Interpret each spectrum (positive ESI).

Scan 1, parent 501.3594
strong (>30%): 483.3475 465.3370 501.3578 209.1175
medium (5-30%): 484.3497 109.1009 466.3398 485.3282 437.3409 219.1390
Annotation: The ion is C31H49O5+. Elutes at 10.9 min.

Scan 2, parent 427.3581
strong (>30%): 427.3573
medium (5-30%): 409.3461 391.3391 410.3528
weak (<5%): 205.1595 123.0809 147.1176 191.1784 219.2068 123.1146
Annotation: The ion is C29H47O2+. Elutes at 10.9 min.

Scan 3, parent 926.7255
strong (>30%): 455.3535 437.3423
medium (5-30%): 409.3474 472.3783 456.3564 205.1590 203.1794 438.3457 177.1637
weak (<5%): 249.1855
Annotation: Not annotated. Elutes at 11.0 min.

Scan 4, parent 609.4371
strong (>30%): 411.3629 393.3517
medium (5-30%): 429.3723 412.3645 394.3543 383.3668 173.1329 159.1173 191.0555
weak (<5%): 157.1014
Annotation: Fragment formulas: 429.3723 C29H49O2+, 411.3629 C29H47O+, 383.3668 C28H47+. Likely formula C35H60O8 ([M+H]+, ion C35H61O8+). Likely class: Steroids and steroid derivatives. Elutes at 11.0 min.

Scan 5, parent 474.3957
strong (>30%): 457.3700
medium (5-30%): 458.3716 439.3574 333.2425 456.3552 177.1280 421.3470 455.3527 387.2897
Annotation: The ion is C30H52NO3+. Elutes at 11.1 min.

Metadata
Source given for the study: eudicotyledons
Instrument: Maxis II q-TOF
Preparation in this study: Plant extracts analysed on a Maxis II q-TOF with MS2 acquisition; solvent blanks and pooled QC injections interspersed.
Data set: Various plant parts
